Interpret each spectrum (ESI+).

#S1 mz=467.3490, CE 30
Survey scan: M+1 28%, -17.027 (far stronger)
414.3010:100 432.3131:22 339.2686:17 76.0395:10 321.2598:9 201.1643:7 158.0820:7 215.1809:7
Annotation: [M+NH4]+ of C26H43NO5: Glycoursodeoxycholic acid, CC(CCC(=O)NCC(=O)O)C1CCC2C3C(O)CC4CC(O)CCC4(C)C3CCC12C, or an isomer much like it. Likely class: Steroids and steroid derivatives. RT 297 s.
Ranked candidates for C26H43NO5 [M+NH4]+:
Glycohyodeoxycholic acid, CC(CCC(=O)NCC(=O)O)C1CCC2C3CC(O)C4CC(O)CCC4(C)C3CCC12C 0.10
Glycoursodeoxycholic acid, CC(CCC(=O)NCC(=O)O)C1CCC2C3C(O)CC4CC(O)CCC4(C)C3CCC12C 0.09
glycodeoxycholic acid, CC(CCC(=O)NCC(=O)O)C1CCC2C3CCC4CC(O)CCC4(C)C3CC(O)C12C 0.07
not listed 0.74

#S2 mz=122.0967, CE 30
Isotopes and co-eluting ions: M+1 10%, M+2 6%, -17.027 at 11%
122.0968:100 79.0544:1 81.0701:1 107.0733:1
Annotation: Peaks explained: 81.0701 C6H9+, 79.0544 C6H7+. Ion formula C8H12N+; adduct and structure open. RT 302 s.

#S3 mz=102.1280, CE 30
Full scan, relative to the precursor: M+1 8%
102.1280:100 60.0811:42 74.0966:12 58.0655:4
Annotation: Ion formula C6H16N+; adduct and structure open. Likely class: Organonitrogen compounds. RT 304 s.

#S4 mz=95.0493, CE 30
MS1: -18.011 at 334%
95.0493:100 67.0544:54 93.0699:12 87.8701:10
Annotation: Ion formula C6H7O+; adduct and structure open. RT 300 s.

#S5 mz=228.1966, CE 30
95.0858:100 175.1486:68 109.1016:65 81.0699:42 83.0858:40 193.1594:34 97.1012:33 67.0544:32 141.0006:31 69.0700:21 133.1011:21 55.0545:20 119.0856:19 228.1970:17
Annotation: Assigned ions: 175.1486 C13H19+, 95.0858 C7H11+. Ion formula C13H26NO2+; adduct and structure open. RT 303 s.

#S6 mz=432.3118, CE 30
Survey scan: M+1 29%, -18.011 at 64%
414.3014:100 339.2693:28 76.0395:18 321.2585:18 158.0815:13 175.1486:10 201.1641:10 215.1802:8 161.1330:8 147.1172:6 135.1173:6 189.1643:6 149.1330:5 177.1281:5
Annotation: Peaks explained: 414.3014 C26H40NO3+, 339.2693 C24H35O+, 321.2585 C24H33+, 76.0395 C2H6NO2+. Ion formula C26H42NO4+; adduct and structure open. Likely class: Steroids and steroid derivatives. Possibly formed in the source. RT 297 s.

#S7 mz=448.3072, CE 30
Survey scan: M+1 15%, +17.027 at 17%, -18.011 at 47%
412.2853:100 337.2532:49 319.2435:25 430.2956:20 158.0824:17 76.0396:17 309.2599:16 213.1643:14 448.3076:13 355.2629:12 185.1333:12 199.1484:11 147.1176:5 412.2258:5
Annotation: Main product ions: 412.2853 C26H38NO3+, 337.2532 C24H33O+. C26H43NO6, seen as [M+H-H2O]+. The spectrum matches glycocholic acid, CC(CCC(=O)NCC(=O)O)C1CCC2C3C(O)CC4CC(O)CCC4(C)C3CC(O)C12C (MSI level 2). Belongs to Lipids and lipid-like molecules / Steroids and steroid derivatives. RT 296 s.

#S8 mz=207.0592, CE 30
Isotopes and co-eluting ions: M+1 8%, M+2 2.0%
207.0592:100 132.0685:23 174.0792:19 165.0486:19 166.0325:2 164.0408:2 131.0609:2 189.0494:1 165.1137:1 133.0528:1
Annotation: Likely formula C10H10N2OS ([M+H]+, ion C10H11N2OS+). Likely class: Indoles and derivatives. RT 298 s.

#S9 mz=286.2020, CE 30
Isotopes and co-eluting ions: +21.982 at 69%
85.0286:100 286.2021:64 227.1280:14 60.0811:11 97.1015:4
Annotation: Main product ions: 227.1280 C12H19O4+, 85.0286 C4H5O2+. Ion formula C15H28NO4+; adduct and structure open. Likely class: Fatty Acyls. RT 303 s.

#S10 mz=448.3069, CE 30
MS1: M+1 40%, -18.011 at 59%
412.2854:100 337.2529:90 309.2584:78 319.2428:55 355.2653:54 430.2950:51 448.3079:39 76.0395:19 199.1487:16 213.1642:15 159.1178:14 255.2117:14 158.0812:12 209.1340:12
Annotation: Fragments: 412.2854 C26H38NO3+, 337.2529 C24H33O+, 319.2428 C24H31+, 309.2584 C23H33+, 199.1487 C15H19+, 76.0395 C2H6NO2+. Ion formula C26H42NO5+; adduct and structure open. Likely class: Steroids and steroid derivatives. RT 303 s.

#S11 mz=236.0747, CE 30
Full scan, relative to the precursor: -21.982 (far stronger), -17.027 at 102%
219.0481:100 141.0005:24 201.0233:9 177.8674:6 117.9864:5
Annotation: Main product ions: 219.0481 C12H11O2S+, 141.0005 C6H5O2S+. Ion formula C12H14NO2S+; adduct and structure open. RT 300 s.

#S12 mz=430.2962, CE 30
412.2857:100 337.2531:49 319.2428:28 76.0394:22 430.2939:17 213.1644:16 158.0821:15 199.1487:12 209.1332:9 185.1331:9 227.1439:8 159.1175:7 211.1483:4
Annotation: Peaks explained: 412.2857 C26H38NO3+, 337.2531 C24H33O+, 319.2428 C24H31+, 213.1644 C16H21+, 158.0821 C7H12NO3+, 76.0394 C2H6NO2+. Ion formula C26H40NO4+; adduct and structure open. Likely class: Steroids and steroid derivatives. RT 300 s.

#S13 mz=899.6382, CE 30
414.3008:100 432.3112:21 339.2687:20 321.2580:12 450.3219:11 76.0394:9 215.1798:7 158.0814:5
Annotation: Peaks explained: 450.3219 C26H44NO5+, 432.3112 C26H42NO4+, 414.3008 C26H40NO3+, 339.2687 C24H35O+, 321.2580 C24H33+, 76.0394 C2H6NO2+. Ion formula C52H87N2O10+; adduct and structure open. Likely class: Steroids and steroid derivatives. RT 298 s.
Ranked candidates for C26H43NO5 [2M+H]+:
glycodeoxycholic acid, CC(CCC(=O)NCC(=O)O)C1CCC2C3CCC4CC(O)CCC4(C)C3CC(O)C12C 0.30
Glycoursodeoxycholic acid, CC(CCC(=O)NCC(=O)O)C1CCC2C3C(O)CC4CC(O)CCC4(C)C3CCC12C 0.29
Glycohyodeoxycholic acid, CC(CCC(=O)NCC(=O)O)C1CCC2C3CC(O)C4CC(O)CCC4(C)C3CCC12C 0.04
not listed 0.37

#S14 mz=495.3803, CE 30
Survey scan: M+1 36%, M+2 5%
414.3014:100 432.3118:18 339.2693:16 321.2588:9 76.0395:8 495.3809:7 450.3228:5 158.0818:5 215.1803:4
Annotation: Fragments: 450.3228 C26H44NO5+, 432.3118 C26H42NO4+, 414.3014 C26H40NO3+, 215.1803 C16H23+, 158.0818 C7H12NO3+, 76.0395 C2H6NO2+. Likely formula C28H47NO5 ([M+NH4]+, ion C28H51N2O5+). Likely class: Steroids and steroid derivatives. RT 297 s.
Ranked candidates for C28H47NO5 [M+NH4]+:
CCOC(=O)CNC(=O)CCC(C)C1CCC2C3CCC4CC(O)CCC4(C)C3CC(O)C12C 0.06
CCOC(=O)CNC(=O)CCC(C)C1CCC2C3C(O)CC4CC(O)CCC4(C)C3CCC12C 0.06
CCOC1CCC2(C)C(C1)CC(O)C1C2CCC2(C)C(C(C)CCC(=O)NCC(=O)O)CCC12 (in silico) 0.03
not listed 0.85

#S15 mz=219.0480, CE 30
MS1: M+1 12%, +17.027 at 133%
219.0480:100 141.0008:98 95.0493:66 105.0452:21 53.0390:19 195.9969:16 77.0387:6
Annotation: Fragment formulas: 141.0008 C6H5O2S+, 95.0493 C6H7O+, 77.0387 C6H5+, 53.0390 C4H5+. Likely formula C12H10O2S ([M+H]+, ion C12H11O2S+). Likely class: Benzene and substituted derivatives. RT 304 s.
Ranked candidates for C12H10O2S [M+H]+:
Diphenylsulfone, O=S(=O)(c1ccccc1)c1ccccc1 0.45
not listed 0.55

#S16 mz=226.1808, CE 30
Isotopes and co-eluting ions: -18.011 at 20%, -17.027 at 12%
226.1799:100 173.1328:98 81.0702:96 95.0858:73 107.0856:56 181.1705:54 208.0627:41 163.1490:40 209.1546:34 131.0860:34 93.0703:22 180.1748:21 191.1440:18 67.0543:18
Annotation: Fragments: 209.1546 C13H21O2+, 173.1328 C13H17+, 163.1490 C12H19+, 107.0856 C8H11+, 95.0858 C7H11+, 81.0702 C6H9+. Ion formula C13H24NO2+; adduct and structure open. RT 304 s.

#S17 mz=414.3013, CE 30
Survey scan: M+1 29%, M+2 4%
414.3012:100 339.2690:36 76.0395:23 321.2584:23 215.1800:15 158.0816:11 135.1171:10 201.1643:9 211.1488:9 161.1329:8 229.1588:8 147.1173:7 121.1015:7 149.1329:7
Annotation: Ion formula C26H40NO3+; adduct and structure open. Likely class: Steroids and steroid derivatives. Possibly formed in the source. RT 301 s.

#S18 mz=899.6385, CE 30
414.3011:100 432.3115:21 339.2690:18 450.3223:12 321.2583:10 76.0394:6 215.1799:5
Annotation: Main product ions: 432.3115 C26H42NO4+, 414.3011 C26H40NO3+, 339.2690 C24H35O+. Ion formula C52H87N2O10+; adduct and structure open. Likely class: Steroids and steroid derivatives. RT 302 s.
Ranked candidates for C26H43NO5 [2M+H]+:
glycodeoxycholic acid, CC(CCC(=O)NCC(=O)O)C1CCC2C3CCC4CC(O)CCC4(C)C3CC(O)C12C 0.30
Glycoursodeoxycholic acid, CC(CCC(=O)NCC(=O)O)C1CCC2C3C(O)CC4CC(O)CCC4(C)C3CCC12C 0.29
Glycohyodeoxycholic acid, CC(CCC(=O)NCC(=O)O)C1CCC2C3CC(O)C4CC(O)CCC4(C)C3CCC12C 0.04
not listed 0.37

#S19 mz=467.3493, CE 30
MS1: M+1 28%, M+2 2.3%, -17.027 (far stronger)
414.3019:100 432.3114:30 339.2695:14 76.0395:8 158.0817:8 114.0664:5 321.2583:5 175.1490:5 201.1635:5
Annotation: Fragments: 432.3114 C26H42NO4+, 414.3019 C26H40NO3+. [M+NH4]+ of C26H43NO5: Glycoursodeoxycholic acid, CC(CCC(=O)NCC(=O)O)C1CCC2C3C(O)CC4CC(O)CCC4(C)C3CCC12C, or an isomer much like it. Likely class: Steroids and steroid derivatives. RT 305 s.
Ranked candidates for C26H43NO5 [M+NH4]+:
Glycohyodeoxycholic acid, CC(CCC(=O)NCC(=O)O)C1CCC2C3CC(O)C4CC(O)CCC4(C)C3CCC12C 0.10
Glycoursodeoxycholic acid, CC(CCC(=O)NCC(=O)O)C1CCC2C3C(O)CC4CC(O)CCC4(C)C3CCC12C 0.09
glycodeoxycholic acid, CC(CCC(=O)NCC(=O)O)C1CCC2C3CCC4CC(O)CCC4(C)C3CC(O)C12C 0.07
not listed 0.74

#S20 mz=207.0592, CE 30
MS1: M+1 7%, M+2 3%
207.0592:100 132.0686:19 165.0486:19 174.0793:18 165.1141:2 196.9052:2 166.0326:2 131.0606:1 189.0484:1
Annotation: Fragments: 166.0326 C8H8NOS+, 165.0486 C8H9N2S+. Likely formula C10H10N2OS ([M+H]+, ion C10H11N2OS+). Likely class: Indoles and derivatives. RT 305 s.

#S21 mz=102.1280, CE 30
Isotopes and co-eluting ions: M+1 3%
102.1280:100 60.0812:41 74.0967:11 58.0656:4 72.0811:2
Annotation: Assigned ions: 74.0967 C4H12N+, 72.0811 C4H10N+, 60.0812 C3H10N+, 58.0656 C3H8N+. Ion formula C6H16N+; adduct and structure open. Likely class: Organonitrogen compounds. RT 297 s.

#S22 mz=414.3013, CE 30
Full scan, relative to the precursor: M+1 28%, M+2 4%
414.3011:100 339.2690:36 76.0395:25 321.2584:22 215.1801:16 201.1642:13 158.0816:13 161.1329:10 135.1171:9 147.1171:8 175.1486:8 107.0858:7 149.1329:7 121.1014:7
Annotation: Peaks explained: 339.2690 C24H35O+, 321.2584 C24H33+, 76.0395 C2H6NO2+. Ion formula C26H40NO3+; adduct and structure open. Likely class: Steroids and steroid derivatives. Possibly formed in the source. RT 304 s.

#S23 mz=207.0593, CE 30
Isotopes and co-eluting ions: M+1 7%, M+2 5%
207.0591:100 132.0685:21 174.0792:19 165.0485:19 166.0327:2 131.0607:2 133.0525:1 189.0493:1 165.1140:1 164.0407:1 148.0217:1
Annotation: Likely formula C10H10N2OS ([M+H]+, ion C10H11N2OS+). Likely class: Indoles and derivatives. RT 301 s.

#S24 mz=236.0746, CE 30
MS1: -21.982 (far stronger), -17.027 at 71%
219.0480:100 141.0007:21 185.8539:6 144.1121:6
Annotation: Peaks explained: 219.0480 C12H11O2S+, 141.0007 C6H5O2S+. Ion formula C12H14NO2S+; adduct and structure open. RT 303 s.

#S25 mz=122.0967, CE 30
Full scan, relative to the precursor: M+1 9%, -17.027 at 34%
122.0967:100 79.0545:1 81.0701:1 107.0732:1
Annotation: Peaks explained: 81.0701 C6H9+, 79.0545 C6H7+. Ion formula C8H12N+; adduct and structure open. RT 295 s.

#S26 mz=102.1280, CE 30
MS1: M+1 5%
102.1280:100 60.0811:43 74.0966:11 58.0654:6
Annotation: Fragment formulas: 74.0966 C4H12N+, 60.0811 C3H10N+. Ion formula C6H16N+; adduct and structure open. Likely class: Organonitrogen compounds. RT 301 s.

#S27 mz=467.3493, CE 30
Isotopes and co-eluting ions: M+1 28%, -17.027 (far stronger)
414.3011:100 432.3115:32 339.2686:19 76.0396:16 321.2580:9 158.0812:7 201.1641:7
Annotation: Fragment formulas: 432.3115 C26H42NO4+, 414.3011 C26H40NO3+, 339.2686 C24H35O+. [M+NH4]+ of C26H43NO5. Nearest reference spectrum Glycoursodeoxycholic acid, CC(CCC(=O)NCC(=O)O)C1CCC2C3C(O)CC4CC(O)CCC4(C)C3CCC12C; the fit is partial, so an isomer is as likely. Class: Lipids and lipid-like molecules > Steroids and steroid derivatives. RT 301 s.

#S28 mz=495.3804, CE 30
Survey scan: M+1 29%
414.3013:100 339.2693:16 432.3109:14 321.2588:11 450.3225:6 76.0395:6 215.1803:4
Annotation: Main product ions: 432.3109 C26H42NO4+, 414.3013 C26H40NO3+. Likely formula C28H47NO5 ([M+NH4]+, ion C28H51N2O5+). Likely class: Steroids and steroid derivatives. RT 304 s.
Ranked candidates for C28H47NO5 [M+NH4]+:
CCOC(=O)CNC(=O)CCC(C)C1CCC2C3CCC4CC(O)CCC4(C)C3CC(O)C12C 0.06
CCOC(=O)CNC(=O)CCC(C)C1CCC2C3C(O)CC4CC(O)CCC4(C)C3CCC12C 0.06
CCOC1CCC2(C)C(C1)CC(O)C1C2CCC2(C)C(C(C)CCC(=O)NCC(=O)O)CCC12 (in silico) 0.03
not listed 0.85

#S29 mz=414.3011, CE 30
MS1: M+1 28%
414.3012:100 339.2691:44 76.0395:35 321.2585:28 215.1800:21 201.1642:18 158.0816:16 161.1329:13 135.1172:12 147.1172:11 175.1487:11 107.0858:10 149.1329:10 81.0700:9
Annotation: Fragments: 339.2691 C24H35O+, 321.2585 C24H33+, 76.0395 C2H6NO2+. Ion formula C26H40NO3+; adduct and structure open. Likely class: Steroids and steroid derivatives. Possibly formed in the source. RT 297 s.

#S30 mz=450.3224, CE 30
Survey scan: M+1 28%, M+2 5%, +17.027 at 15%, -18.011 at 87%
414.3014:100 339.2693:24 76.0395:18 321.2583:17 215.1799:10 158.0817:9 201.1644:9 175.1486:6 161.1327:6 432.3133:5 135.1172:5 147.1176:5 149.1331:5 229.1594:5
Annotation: Fragments: 414.3014 C26H40NO3+, 339.2693 C24H35O+, 76.0395 C2H6NO2+. Putatively Glycoursodeoxycholic acid (C26H43NO5, [M+H]+): CC(CCC(=O)NCC(=O)O)C1CCC2C3C(O)CC4CC(O)CCC4(C)C3CCC12C Could also be glycodeoxycholic acid (CC(CCC(=O)NCC(=O)O)C1CCC2C3CCC4CC(O)CCC4(C)C3CC(O)C12C). Belongs to Lipids and lipid-like molecules / Steroids and steroid derivatives. RT 297 s.

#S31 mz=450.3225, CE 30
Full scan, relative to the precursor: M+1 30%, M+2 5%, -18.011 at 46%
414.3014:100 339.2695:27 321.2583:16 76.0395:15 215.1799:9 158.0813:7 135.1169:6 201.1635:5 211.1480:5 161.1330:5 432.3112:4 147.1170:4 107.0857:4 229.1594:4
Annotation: Fragments: 414.3014 C26H40NO3+, 339.2695 C24H35O+. [M+H]+ of C26H43NO5: Glycoursodeoxycholic acid, CC(CCC(=O)NCC(=O)O)C1CCC2C3C(O)CC4CC(O)CCC4(C)C3CCC12C, or an isomer much like it. Likely class: Steroids and steroid derivatives. RT 304 s.
Ranked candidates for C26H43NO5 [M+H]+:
glycodeoxycholic acid, CC(CCC(=O)NCC(=O)O)C1CCC2C3CCC4CC(O)CCC4(C)C3CC(O)C12C 0.30
Glycoursodeoxycholic acid, CC(CCC(=O)NCC(=O)O)C1CCC2C3C(O)CC4CC(O)CCC4(C)C3CCC12C 0.11
not listed 0.59

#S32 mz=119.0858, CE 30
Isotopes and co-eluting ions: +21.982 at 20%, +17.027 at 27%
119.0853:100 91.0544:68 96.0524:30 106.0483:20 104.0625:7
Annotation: Ion formula C9H11+; adduct and structure open. Possibly formed in the source. RT 297 s.

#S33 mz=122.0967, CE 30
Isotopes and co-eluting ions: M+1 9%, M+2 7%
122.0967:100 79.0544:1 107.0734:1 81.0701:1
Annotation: Fragments: 81.0701 C6H9+, 79.0544 C6H7+. Ion formula C8H12N+; adduct and structure open. RT 305 s.

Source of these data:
Organism: Homo sapiens
Acquired on: Thermo Q Exactive Plus Orbitrap
Method: HILIC, positive mode
Material: jejunum lumen supernatant
Time: time point 18
Sample: factor: Time point 18
Dataset: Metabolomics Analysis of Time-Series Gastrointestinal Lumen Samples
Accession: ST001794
